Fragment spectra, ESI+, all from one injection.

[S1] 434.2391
155.070 100 C8H11O3+
99.044 63 C5H7O2+
156.074 59
173.081 24 C8H13O4+
111.044 23 C6H7O2+
89.060 21 C4H9O2+
389.182 19 C18H29O9+
83.049 16 C5H7O+
417.190 15
169.086 15 C9H13O3+
399.176 14
174.085 13
133.086 13 C6H13O3+
95.086 12 C7H11+
81.070 12 C6H9+
218.110 11
123.081 11 C8H11O+
390.185 11
217.106 11 C10H17O5+
353.173 10
127.076 10 C7H11O2+
371.184 10
151.075 10 C9H11O2+
141.091 9 C8H13O2+
117.055 9 C5H9O3+
109.065 8 C7H9O+
381.165 8
129.055 8 C6H9O3+
Identity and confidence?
C20H36NO9+; most likely C20H32O9 as [M+NH4]+. No structure assigned. Elutes at 455 s.

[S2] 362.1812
345.154 100 C16H25O8+
155.070 65 C8H11O3+
173.081 48 C8H13O4+
217.107 28 C10H17O5+
111.044 11 C6H7O2+
83.049 5 C5H7O+
127.075 3
129.055 3
199.096 3
101.060 2
83.086 2
113.060 1
111.080 1
What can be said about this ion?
C16H28NO8+; most likely C16H24O8 as [M+NH4]+. No structure assigned. Likely class: Carboxylic acids and derivatives. Elutes at 455 s.
Ranked candidates for C16H24O8 [M+NH4]+: 1,4,11,14-tetraoxacycloicosane-5,10,15,20-tetrone, O=C1CCCCC(=O)OCCOC(=O)CCCCC(=O)OCCO1 44%; 1,6,11,16-tetraoxacycloicosane-2,5,12,15-tetrone, O=C1CCC(=O)OCCCCOC(=O)CCC(=O)OCCCCO1 3%; none of these 53%

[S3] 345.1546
155.070 100 C8H11O3+
173.081 71 C8H13O4+
345.155 57 C16H25O8+ (precursor)
217.107 32 C10H17O5+
111.044 22 C6H7O2+
83.049 12 C5H7O+
129.055 7 C6H9O3+
127.075 6 C7H11O2+
101.060 6 C5H9O2+
199.096 3
83.086 3
113.060 3
327.159 2
85.065 2
111.080 2
137.060 2
89.023 2
299.164 1
253.123 1
99.044 1
Annotation?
The ion is C16H25O8+. Possibly an in-source product of S2. Elutes at 455 s.

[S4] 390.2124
155.070 100 C8H11O3+
156.074 70
173.081 50 C8H13O4+
111.044 22 C6H7O2+
174.084 20
373.190 15
218.111 15
83.049 13 C5H7O+
217.107 12 C10H17O5+
112.047 9
346.158 8
129.055 8 C6H9O3+
127.075 7 C7H11O2+
99.044 6 C5H7O2+
101.060 6 C5H9O2+
319.192 6
262.137 4
84.053 4
169.086 4 C9H13O3+
113.060 4
83.086 4
209.116 3
151.076 3
337.206 3
153.055 3
128.079 3
85.065 3
355.186 3
Which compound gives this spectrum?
C18H32NO8+; most likely C18H28O8 as [M+NH4]+. No structure assigned. Elutes at 456 s.

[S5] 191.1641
89.060 100 C4H9O2+
85.101 89 C6H13+
107.070 34 C4H11O3+
173.096 33
131.086 33
117.055 25
145.101 20
173.132 16
172.956 14
133.101 14
105.070 10
91.054 10
149.096 10
163.112 10
107.085 9 C8H11+
121.101 7 C9H13+
93.070 6 C7H9+
117.070 6
119.086 5
103.039 5
147.117 5
121.065 5
135.080 4
163.076 4
149.133 3
145.065 3
121.084 3
146.977 3
What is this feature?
C10H23O3+; most likely C10H22O3 as [M+H]+. No structure assigned. Elutes at 457 s.
Ranked candidates for C10H22O3 [M+H]+: 2-[2-(Hexyloxy)ethoxy]ethanol, CCCCCCOCCOCCO 28%; 2-[2-(3-methylpentoxy)ethoxy]ethanol, CCC(C)CCOCCOCCO 4%; none of these 68%

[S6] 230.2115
177.164 100 C13H21+
195.174 57 C13H23O+
97.101 48 C7H13+
121.101 47 C9H13+
95.086 46 C7H11+
135.117 36 C10H15+
83.086 36 C6H11+
81.070 32 C6H9+
107.086 28 C8H11+
212.201 28 C13H26NO+
111.080 20 C7H11O+
125.096 19 C8H13O+
97.065 19 C6H9O+
109.101 18 C8H13+
139.112 18
195.138 18
93.070 17 C7H9+
111.117 14 C8H15+
230.212 14 C13H28NO2+ (precursor)
130.123 10 C7H16NO+
153.127 8 C10H17O+
149.133 8 C11H17+
177.129 8
100.076 7 C5H10NO+
123.117 7 C9H15+
112.076 7 C6H10NO+
79.054 7 C6H7+
213.185 7 C13H25O2+
Annotation?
The ion is C13H28NO2+. Elutes at 457 s.

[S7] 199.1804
199.181 100 C11H23N2O+ (precursor)
100.076 75 C5H10NO+
121.101 19 C9H13+
107.086 15 C8H11+
83.086 10 C6H11+
149.096 9
167.107 7
93.070 7 C7H9+
181.122 6
117.102 6 C5H13N2O+
139.112 6 C9H15O+
81.070 5 C6H9+
109.065 5 C7H9O+
95.086 5 C7H11+
158.154 4 C9H20NO+
139.076 3
79.054 3 C6H7+
97.065 3 C6H9O+
105.070 3
143.086 3
135.117 3
157.101 3
125.096 3
111.080 2
123.080 2
111.044 2
171.117 2
123.117 2
Best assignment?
C11H23N2O+; most likely C11H22N2O as [M+H]+. No structure assigned. Elutes at 458 s.

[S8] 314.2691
142.159 100 C9H20N+
172.133 55 C9H18NO2+
154.123 25 C9H16NO+
109.101 6 C8H13+
83.086 3
137.096 2
119.086 1
95.086 1
Annotation?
The ion is C18H36NO3+. Elutes at 460 s.

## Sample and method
Source given for the study: environmental samples
Mass spectrometer: Q Exactive
Study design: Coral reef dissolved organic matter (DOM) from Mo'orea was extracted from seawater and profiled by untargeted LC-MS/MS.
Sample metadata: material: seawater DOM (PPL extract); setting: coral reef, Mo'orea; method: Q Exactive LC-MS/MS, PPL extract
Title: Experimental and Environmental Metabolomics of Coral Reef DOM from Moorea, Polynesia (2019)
